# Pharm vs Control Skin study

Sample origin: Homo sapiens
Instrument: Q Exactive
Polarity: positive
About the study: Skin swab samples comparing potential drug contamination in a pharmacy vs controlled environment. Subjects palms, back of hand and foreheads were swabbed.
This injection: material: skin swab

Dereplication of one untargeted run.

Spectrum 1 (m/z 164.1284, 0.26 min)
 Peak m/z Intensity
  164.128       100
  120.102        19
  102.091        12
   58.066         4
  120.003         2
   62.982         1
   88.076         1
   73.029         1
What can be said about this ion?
The ion is C7H18NO3+. Likely class: Organonitrogen compounds. Confidence 1.00.
Assigned peaks: 164.128: C7H18NO3+ (precursor) | 120.102: C5H14NO2+ loss of C2H4O | 102.091: C5H12NO+ loss of C2H6O2 | 88.076: C4H10NO+ loss of C3H8O2 | 58.066: C3H8N+

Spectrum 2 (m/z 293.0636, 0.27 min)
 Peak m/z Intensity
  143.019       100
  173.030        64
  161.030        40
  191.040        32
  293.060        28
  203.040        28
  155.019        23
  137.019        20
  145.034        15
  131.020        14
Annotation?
No annotation.

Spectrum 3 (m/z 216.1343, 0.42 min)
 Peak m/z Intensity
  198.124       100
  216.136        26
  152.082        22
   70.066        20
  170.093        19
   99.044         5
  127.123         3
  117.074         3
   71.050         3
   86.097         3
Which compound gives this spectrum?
Tentative composition C9H18N3O3+. Another ion of the same compound would help confirm this. Confidence 0.75.
Assigned peaks: 216.136: C9H18N3O3+ (precursor) | 198.124: C9H16N3O2+ loss of H2O | 170.093: C7H12N3O2+ loss of C2H6O | 152.082: C7H10N3O+ loss of C2H8O2 | 99.044: C5H7O2+ | 70.066: C4H8N+

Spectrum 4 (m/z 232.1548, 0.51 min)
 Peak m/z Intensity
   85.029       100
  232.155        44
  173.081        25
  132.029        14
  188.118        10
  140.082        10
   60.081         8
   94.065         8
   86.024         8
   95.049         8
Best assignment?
Fragments are those of a acylcarnitine. Mass fits CAR 4:0, C11H21NO4, as [M+H]+.
Assigned peaks: 232.155: C11H22NO4+ (precursor) | 173.081: C8H13O4+ loss of C3H9N | 132.029: C4H6NO4+ | 95.049: C6H7O+ | 94.065: C6H8N+ | 86.024: C3H4NO2+ | 85.029: C4H5O2+ | 60.081: C3H10N+

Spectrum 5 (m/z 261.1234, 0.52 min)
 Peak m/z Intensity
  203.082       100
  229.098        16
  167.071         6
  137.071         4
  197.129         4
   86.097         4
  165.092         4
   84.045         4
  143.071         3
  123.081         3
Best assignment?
Tentative composition C14H17N2O3+. Another ion of the same compound would help confirm this. Confidence 0.78.
Assigned peaks: 229.098: C13H13N2O2+ loss of CH4O | 203.082: C11H11N2O2+ loss of C3H6O | 167.071: C9H11O3+ loss of C5H6N2 | 137.071: C7H9N2O+ | 86.097: C5H12N+

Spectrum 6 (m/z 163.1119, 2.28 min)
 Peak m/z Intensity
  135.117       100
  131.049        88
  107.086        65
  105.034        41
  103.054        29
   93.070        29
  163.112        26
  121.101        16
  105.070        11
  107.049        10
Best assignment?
The ion is C11H15O+. Confidence 1.00.
Assigned peaks: 163.112: C11H15O+ (precursor) | 135.117: C10H15+ loss of CO | 121.101: C9H13+ loss of C2H2O | 107.086: C8H11+ loss of C3H4O | 107.049: C7H7O+ loss of C4H8 | 105.070: C8H9+ loss of C3H6O | 105.034: C7H5O+ loss of C4H10 | 103.054: C8H7+ loss of C3H8O | 93.070: C7H9+ loss of C4H6O

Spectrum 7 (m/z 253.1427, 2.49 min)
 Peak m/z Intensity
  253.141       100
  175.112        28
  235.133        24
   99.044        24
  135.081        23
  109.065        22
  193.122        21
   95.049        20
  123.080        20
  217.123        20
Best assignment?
No confident match or formula.

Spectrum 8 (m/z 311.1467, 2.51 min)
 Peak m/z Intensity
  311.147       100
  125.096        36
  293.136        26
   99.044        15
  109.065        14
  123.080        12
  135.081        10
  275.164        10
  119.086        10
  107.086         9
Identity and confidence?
C14H24NaO6+; most likely C14H24O6 as [M+Na]+. No structure assigned. Confidence 0.90.
Assigned peaks: 311.147: C14H24NaO6+ (precursor) | 293.136: C14H22NaO5+ loss of H2O | 135.081: C9H11O+ | 125.096: C8H13O+ | 119.086: C9H11+ | 109.065: C7H9O+ | 107.086: C8H11+ | 99.044: C5H7O2+

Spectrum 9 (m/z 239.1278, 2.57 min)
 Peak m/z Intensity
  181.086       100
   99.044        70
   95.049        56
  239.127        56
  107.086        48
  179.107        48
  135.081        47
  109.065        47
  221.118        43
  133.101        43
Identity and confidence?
Not annotated.

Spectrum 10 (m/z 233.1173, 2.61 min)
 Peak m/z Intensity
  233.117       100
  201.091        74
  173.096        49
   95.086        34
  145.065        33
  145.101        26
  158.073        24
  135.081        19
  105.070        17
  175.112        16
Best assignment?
The ion is C14H17O3+. Confidence 0.99.
Assigned peaks: 233.117: C14H17O3+ (precursor) | 201.091: C13H13O2+ loss of CH4O | 175.112: C12H15O+ loss of C2H2O2 | 173.096: C12H13O+ loss of C2H4O2 | 158.073: C11H10O+• | 145.101: C11H13+ loss of C3H4O3 | 145.065: C10H9O+ loss of C4H8O2 | 135.081: C9H11O+ loss of C5H6O2 | 105.070: C8H9+ | 95.086: C7H11+

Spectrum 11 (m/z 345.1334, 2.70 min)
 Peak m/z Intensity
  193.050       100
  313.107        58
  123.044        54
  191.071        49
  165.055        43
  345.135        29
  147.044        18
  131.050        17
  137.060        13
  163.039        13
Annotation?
The ion is C19H21O6+. Confidence 0.98.
Assigned peaks: 345.135: C19H21O6+ (precursor) | 313.107: C18H17O5+ loss of CH4O | 193.050: C10H9O4+ | 191.071: C11H11O3+ | 165.055: C9H9O3+ | 163.039: C9H7O3+ | 147.044: C9H7O2+ | 137.060: C8H9O2+ | 131.050: C9H7O+ | 123.044: C7H7O2+

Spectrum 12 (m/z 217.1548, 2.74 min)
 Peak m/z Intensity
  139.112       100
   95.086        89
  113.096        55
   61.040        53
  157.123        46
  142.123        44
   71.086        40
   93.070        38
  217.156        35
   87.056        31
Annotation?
The ion is C10H21N2O3+. Confidence 0.98.
Assigned peaks: 217.156: C10H21N2O3+ (precursor) | 157.123: C9H17O2+ loss of CH4N2O | 142.123: C8H16NO+ loss of C2H5NO2 | 139.112: C9H15O+ loss of CH6N2O2 | 113.096: C7H13O+ | 95.086: C7H11+ | 93.070: C7H9+ | 87.056: C3H7N2O+ | 71.086: C5H11+
